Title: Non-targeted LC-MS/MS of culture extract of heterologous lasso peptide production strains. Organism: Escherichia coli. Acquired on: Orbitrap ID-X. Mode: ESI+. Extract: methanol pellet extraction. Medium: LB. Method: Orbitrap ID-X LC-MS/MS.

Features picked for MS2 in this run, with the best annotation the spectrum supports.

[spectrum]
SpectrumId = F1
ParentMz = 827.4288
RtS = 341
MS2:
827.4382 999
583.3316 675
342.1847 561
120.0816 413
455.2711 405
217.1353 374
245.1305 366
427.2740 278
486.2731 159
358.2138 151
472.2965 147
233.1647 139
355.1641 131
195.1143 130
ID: No annotation.

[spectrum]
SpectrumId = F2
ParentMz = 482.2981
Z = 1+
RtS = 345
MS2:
70.0654 999 = C4H8N+
183.1507 598
211.1461 484
116.0713 330 = C5H10NO2+
254.1520 205
86.0969 171 = C5H12N+
326.2103 134 = C21H28NO2+
209.1301 100
129.1029 87 = C6H13N2O+
324.2308 74
157.0982 64
229.1567 60
226.1563 49
72.0811 41 = C4H10N+
ID: Ion C23H40N5O6+, likely [M+H]+ of C23H39N5O6; structure open. Class: Polypeptides.

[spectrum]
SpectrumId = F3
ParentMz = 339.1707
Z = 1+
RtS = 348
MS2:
160.0757 999 = C10H10NO+
150.0912 510 = C9H12NO+
158.0601 427 = C10H8NO+
307.1451 191 = C19H19N2O2+ loss of CH4O
135.0802 156 = C9H11O+
289.1346 139 = C19H17N2O+ loss of CH6O2
107.0490 127 = C7H7O+
122.0598 97 = C7H8NO+
261.1030 88 = C17H13N2O+ loss of C3H10O2
290.1190 86
146.0593 51 = C9H8NO+
262.0865 40 = C17H12NO2+ loss of C3H11NO
279.1494 39
186.0927 31
ID: Ion C20H23N2O3+, likely [M+H]+ of C20H22N2O3; structure open.

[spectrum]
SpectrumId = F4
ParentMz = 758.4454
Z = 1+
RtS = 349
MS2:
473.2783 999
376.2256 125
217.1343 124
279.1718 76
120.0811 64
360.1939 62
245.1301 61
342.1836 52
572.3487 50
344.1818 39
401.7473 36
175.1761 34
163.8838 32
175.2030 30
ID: No annotation.

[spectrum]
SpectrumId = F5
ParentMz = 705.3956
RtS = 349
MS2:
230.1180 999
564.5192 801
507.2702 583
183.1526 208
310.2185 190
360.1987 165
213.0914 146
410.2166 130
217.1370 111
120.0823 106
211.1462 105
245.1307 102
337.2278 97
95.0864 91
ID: Unknown.

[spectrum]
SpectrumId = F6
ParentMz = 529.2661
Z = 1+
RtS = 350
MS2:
229.1571 999 = C14H19N3+•
120.0817 166 = C8H10N+
255.1160 138 = C20H15+
126.0556 118 = C6H8NO2+
229.0107 42
467.4539 41
206.1288 40 = C11H16N3O+
266.1789 35
395.6770 34
100.8870 33
387.9772 33
ID: Ion C27H37N4O7+, likely [M+H]+ of C27H36N4O7; structure open.

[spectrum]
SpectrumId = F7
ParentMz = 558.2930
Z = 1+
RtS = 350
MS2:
229.1548 999 = C11H21N2O3+
183.0765 230 = C8H11N2O3+
155.0814 138 = C7H11N2O2+
302.1500 97 = C16H20N3O3+
ID: Composition C28H40N5O7+; not identified further. Class: Polypeptides.

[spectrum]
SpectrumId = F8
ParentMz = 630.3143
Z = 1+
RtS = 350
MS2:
229.1548 999 = C11H21N2O3+
255.0977 162 = C11H15N2O5+
217.1332 151 = C13H17N2O+
374.1715 52 = C19H24N3O5+
183.1498 39
402.1680 37
86.0957 35
ID: Ion C31H44N5O9+, likely [M+H]+ of C31H43N5O9; structure open.

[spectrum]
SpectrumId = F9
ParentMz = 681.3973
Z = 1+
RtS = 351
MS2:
124.1127 999 = C8H14N+
271.1826 918
299.1783 443 = C23H23+
229.1565 427 = C14H19N3+•
681.4024 362 = C36H53N6O7+ precursor
383.2316 359
174.1290 285
286.1793 151 = C18H24NO2+
453.2558 114
584.3438 88 = C31H46N5O6+ loss of C5H7NO
127.0873 56 = C6H11N2O+
155.0830 44
626.6030 43
150.1913 38
ID: Ion C36H53N6O7+, likely [M+H]+ of C36H52N6O7; structure open.

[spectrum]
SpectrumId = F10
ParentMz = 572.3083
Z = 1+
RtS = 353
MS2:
229.1549 999 = C11H21N2O3+
197.0920 219 = C9H13N2O3+
217.1337 211 = C13H17N2O+
316.1662 97 = C17H22N3O3+
473.2753 42 = C25H37N4O5+ loss of C4H5NO2
120.0804 35
ID: Ion C29H42N5O7+, likely [M+H]+ of C29H41N5O7; structure open.

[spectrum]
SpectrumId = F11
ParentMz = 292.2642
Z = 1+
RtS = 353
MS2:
91.0547 999 = C7H7+
58.0654 330 = C3H8N+
200.2026 259
292.2664 201 = C19H34NO+ precursor
70.0654 145 = C4H8N+
105.9596 38
ID: Ion C19H34NO+, likely [M]+ of C19H34NO; structure open. Class: Benzene and substituted derivatives.
Chance of each structure for C19H34NO [M]+: 0.22 C[N+](C)(CCCCCCCCCCO)Cc1ccccc1 (in silico) | 0.78 other

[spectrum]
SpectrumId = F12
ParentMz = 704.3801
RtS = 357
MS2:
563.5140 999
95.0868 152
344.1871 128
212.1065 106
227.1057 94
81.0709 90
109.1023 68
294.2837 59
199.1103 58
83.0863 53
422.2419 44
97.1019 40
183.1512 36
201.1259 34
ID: Unassigned.

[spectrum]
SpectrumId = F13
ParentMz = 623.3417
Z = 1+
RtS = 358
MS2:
229.1546 999 = C11H21N2O3+
212.1027 257 = C9H14N3O3+
309.1454 124
281.1497 90
395.1936 68
167.0814 62 = C8H11N2O2+
440.2514 57
183.1491 42 = C10H19N2O+
447.2243 33
606.3125 31
86.0964 30
ID: Ion C29H47N6O9+, likely [M+H]+ of C29H46N6O9; structure open.

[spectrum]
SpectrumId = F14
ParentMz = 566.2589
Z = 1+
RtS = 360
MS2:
453.1759 999
566.2615 599 = C27H37N5NaO7+ precursor
356.1220 355 = C16H19N3NaO5+
310.1166 101 = C15H17N3NaO3+
225.1597 82 = C12H21N2O2+
338.1087 73 = C13H16N5O6+
558.5457 71
107.8486 63
ID: Ion C27H37N5NaO7+, likely [M+Na]+ of C27H37N5O7; structure open.

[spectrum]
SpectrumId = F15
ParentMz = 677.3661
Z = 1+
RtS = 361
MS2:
183.1492 999 = C10H19N2O+
376.2231 792 = C20H30N3O4+
211.1441 471 = C11H19N2O2+
127.0865 335 = C6H11N2O+
155.0814 189 = C7H11N2O2+
284.1396 142 = C16H18N3O2+
120.0807 120 = C8H10N+
86.0963 107 = C5H12N+
512.2850 107 = C27H38N5O5+
279.1706 96 = C15H23N2O3+
217.1333 84 = C13H17N2O+
302.1498 84 = C16H20N3O3+
399.2029 72 = C21H27N4O4+
371.2085 66 = C20H27N4O3+
ID: Ion C36H49N6O7+, likely [M+H]+ of C36H48N6O7; structure open. Class: Polypeptides.

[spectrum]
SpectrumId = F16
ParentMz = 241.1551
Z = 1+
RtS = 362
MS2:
70.0650 999 = C4H8N+
81.0698 134 = C6H9+
95.0854 117 = C7H11+
69.0697 116 = C5H9+
67.0541 109 = C5H7+
98.0963 95 = C6H12N+
55.0542 94 = C4H7+
93.0697 71 = C7H9+
79.0541 58 = C6H7+
109.1010 57 = C8H13+
107.0855 54 = C8H11+
116.1070 49 = C6H14NO+
57.0698 34
83.0491 33
ID: Ion C12H21N2O3+, likely [M+H]+ of C12H20N2O3; structure open. Class: Carboxylic acids and derivatives.

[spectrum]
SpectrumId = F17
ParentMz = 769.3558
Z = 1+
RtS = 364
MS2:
769.3556 999 = C39H50N6NaO9+ precursor
672.3029 288
626.2974 231
509.2401 194
233.1298 170
261.1251 137 = C17H18NaO+
376.1882 116 = C22H27NNaO3+
377.1927 91
473.2784 86
654.5712 57
262.1283 56
301.1150 55
412.1902 53 = C27H26NO3+
398.1706 52 = C21H24N3O5+
ID: Ion C39H50N6NaO9+, likely [M+Na]+ of C39H50N6O9; structure open. Class: Polypeptides. Another ion of the same compound would help confirm this.

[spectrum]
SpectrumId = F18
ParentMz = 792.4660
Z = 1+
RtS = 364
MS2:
792.4639 999 = C40H63N7NaO8+ precursor
679.3813 746
532.3115 323
382.1776 106
633.3726 80 = C33H50N6NaO5+
233.1273 74
603.5385 58
261.1257 43
171.1487 37 = C9H19N2O+
86.0962 23
ID: Ion C40H63N7NaO8+, likely [M+Na]+ of C40H63N7O8; structure open. Class: Polypeptides.

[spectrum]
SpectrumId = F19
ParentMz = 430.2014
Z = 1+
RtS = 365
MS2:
70.0648 999 = C4H8N+
229.1549 282 = C11H21N2O3+
174.0582 170 = C7H12NO2S+
ID: Ion C19H32N3O6S+, likely [M+H]+ of C19H31N3O6S; structure open.

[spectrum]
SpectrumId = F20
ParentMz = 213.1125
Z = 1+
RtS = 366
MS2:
97.0654 999 = C6H9O+
69.0702 750 = C5H9+
81.0703 622 = C6H9+
55.0546 575 = C4H7+
67.0546 519 = C5H7+
95.0861 436 = C7H11+
93.0704 424 = C7H9+
55.0182 392 = C3H3O+
143.0351 366
79.0547 348 = C6H7+
107.0862 277 = C8H11+
97.0291 184 = C5H5O2+
91.0547 166 = C7H7+
71.0495 156 = C4H7O+
ID: Composition C11H17O4+; not identified further.

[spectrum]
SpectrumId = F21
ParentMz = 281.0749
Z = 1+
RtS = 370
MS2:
164.0165 999 = C8H6NOS+
264.0719 598 = C16H12N2S+•
148.0217 222 = C8H6NS+
132.0445 209 = C8H6NO+
233.1077 162 = C16H13N2+ loss of OS
281.0748 144 = C16H13N2OS+ precursor
117.0573 81
231.0921 73 = C16H11N2+ loss of H2OS
263.0641 66 = C16H11N2S+ loss of H2O
232.1000 53
149.0295 44
133.0523 40
ID: Ion C16H13N2OS+, likely [M+H]+ of C16H12N2OS; structure open.
Chance of each structure for C16H12N2OS [M+H]+: 0.34 3-(1H-indol-3-ylsulfinyl)-1H-indole, O=S(c1c[nH]c2ccccc12)c1c[nH]c2ccccc12 | 0.10 2-(1H-indol-2-ylsulfinyl)-1H-indole, O=S(c1cc2ccccc2[nH]1)c1cc2ccccc2[nH]1 | 0.56 other

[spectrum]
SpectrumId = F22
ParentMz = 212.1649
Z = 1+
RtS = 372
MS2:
55.0541 999 = C4H7+
69.0697 893 = C5H9+
81.0696 752 = C6H9+
83.0853 664 = C6H11+
93.0697 611 = C7H9+
67.0540 501 = C5H7+
166.1592 445 = C11H20N+ loss of CH2O2
149.1325 403 = C11H17+ loss of CH5NO2
57.0697 364 = C4H9+
107.0854 360 = C8H11+
79.0541 326 = C6H7+
97.0646 263 = C6H9O+
95.0854 259 = C7H11+
100.0755 197 = C5H10NO+
ID: Composition C12H22NO2+; not identified further.
Chance of each structure: 0.06 12-amino-12-oxododecanoic acid, NC(=O)CCCCCCCCCCC(=O)O as [M+H-H2O]+ (in silico) | 0.06 azacyclotridecane-2,13-dione, O=C1CCCCCCCCCCC(=O)N1 as [M+H]+ | 0.88 other

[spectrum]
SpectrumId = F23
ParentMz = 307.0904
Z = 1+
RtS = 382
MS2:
307.0903 999 = C18H15N2OS+ precursor
182.0840 607 = C12H10N2+•
183.0919 339 = C12H11N2+
125.0056 250 = C6H5OS+
213.0482 27 = C12H9N2S+ loss of C6H6O
181.0764 24
ID: Tentative composition C18H15N2OS+.

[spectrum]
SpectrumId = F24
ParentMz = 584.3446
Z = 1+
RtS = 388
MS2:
360.1954 999 = C24H26NO2+
263.1415 548 = C17H17N3+•
197.1665 160
225.1616 93
98.0970 67 = C6H12N+
98.0606 62 = C5H8NO+
137.9513 39
164.1742 38
113.8556 34
ID: Ion C31H46N5O6+, likely [M+H]+ of C31H45N5O6; structure open. Class: Polypeptides.

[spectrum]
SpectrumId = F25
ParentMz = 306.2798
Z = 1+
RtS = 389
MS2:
91.0541 999 = C7H7+
58.0650 393 = C3H8N+
214.2172 272 = C13H28NO+ loss of C7H8
306.2804 270 = C20H36NO+ precursor
ID: Ion C20H36NO+, likely [M]+ of C20H36NO; structure open. Class: Benzene and substituted derivatives.
Chance of each structure for C20H36NO [M]+: 0.07 CCCCCCCCCCCC[N+](C)(O)Cc1ccccc1 (in silico) | 0.06 C[N+](C)(CCCCCCCCCCCO)Cc1ccccc1 (in silico) | 0.87 other

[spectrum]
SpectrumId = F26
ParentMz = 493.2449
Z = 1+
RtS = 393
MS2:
255.1127 999 = C15H15N2O2+
283.1080 443 = C16H15N2O3+
227.1179 186 = C14H15N2O+
70.0651 80 = C4H8N+
380.1608 77 = C21H22N3O4+
ID: Composition C27H33N4O5+; not identified further. Another ion of the same compound would help confirm this.

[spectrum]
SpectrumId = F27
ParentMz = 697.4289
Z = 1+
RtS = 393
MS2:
473.2752 999 = C25H37N4O5+
376.2234 174 = C20H30N3O4+
217.1333 168 = C13H17N2O+
245.1282 132 = C14H17N2O2+
279.1700 110 = C15H23N2O3+
120.0804 109 = C8H10N+
197.1643 103 = C11H21N2O+
360.1923 79 = C19H26N3O4+
225.1595 70 = C12H21N2O2+
98.0961 70 = C6H12N+
342.1808 67 = C19H24N3O3+
126.0546 57 = C6H8NO2+
98.0595 48 = C5H8NO+
ID: Ion C37H57N6O7+, likely [M+H]+ of C37H56N6O7; structure open. Class: Polypeptides.

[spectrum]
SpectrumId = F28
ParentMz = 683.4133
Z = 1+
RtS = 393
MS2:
473.2776 999
376.2242 170
217.1344 154
183.1493 129 = C10H19N2O+
211.1444 124 = C11H19N2O2+
360.1948 121 = C24H26NO2+
84.0806 119 = C5H10N+
245.1284 106 = C14H17N2O2+
120.0809 102 = C8H10N+
342.1826 93
279.1685 76
263.1401 65
86.0961 59 = C5H12N+
98.0592 55 = C5H8NO+
ID: Ion C36H55N6O7+, likely [M+H]+ of C36H54N6O7; structure open. Class: Polypeptides.

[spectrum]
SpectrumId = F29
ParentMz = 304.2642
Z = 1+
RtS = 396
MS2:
91.0540 999 = C7H7+
58.0650 360 = C3H8N+
212.2015 275 = C13H26NO+ loss of C7H8
304.2648 254 = C20H34NO+ precursor
226.8941 56
ID: Ion C20H34NO+, likely [M]+ of C20H34NO; structure open. Class: Benzene and substituted derivatives.
Chance of each structure for C20H34NO [M]+: 0.22 CC(=O)CCCCCCCCC[N+](C)(C)Cc1ccccc1 (in silico) | 0.78 other

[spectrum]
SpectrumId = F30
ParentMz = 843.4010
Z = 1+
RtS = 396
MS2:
843.4024 999 = C41H56N8NaO10+ precursor
771.4172 352
144.8212 59
113.0070 51
104.0614 47 = C8H8+•
99.0503 40
ID: Ion C41H56N8NaO10+, likely [M+Na]+ of C41H56N8O10; structure open. Another ion of the same compound would help confirm this.

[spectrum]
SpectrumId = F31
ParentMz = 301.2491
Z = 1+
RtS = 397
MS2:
84.0812 999 = C5H10N+
129.1030 460 = C6H13N2O+
130.0871 362 = C6H12NO2+
147.1138 135
57.0702 45 = C4H9+
71.0858 41 = C5H11+
95.0860 39 = C7H11+
301.2518 37 = C16H33N2O3+ precursor
81.0703 33 = C6H9+
ID: Level 2: Lys-C10:0 | C16H32N2O3 | [M+H]+ | CCCCCCCCCC(=O)NC(CCCCN)C(=O)O The isomer C10:0 N-Acyl Lysine (CCCCCCCCCC(=O)NCCCCC(N)C(=O)O) fits about as well.

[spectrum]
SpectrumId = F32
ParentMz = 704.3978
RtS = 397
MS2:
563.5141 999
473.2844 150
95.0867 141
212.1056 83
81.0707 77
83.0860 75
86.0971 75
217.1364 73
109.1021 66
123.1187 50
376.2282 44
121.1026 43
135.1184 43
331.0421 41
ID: No annotation.

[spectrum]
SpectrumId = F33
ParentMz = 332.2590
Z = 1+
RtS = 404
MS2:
91.0542 999 = C7H7+
332.2595 254 = C21H34NO2+ precursor
240.1965 252 = C14H26NO2+ loss of C7H8
238.7593 55
317.1555 51
257.7285 50
ID: Composition C21H34NO2+; not identified further.
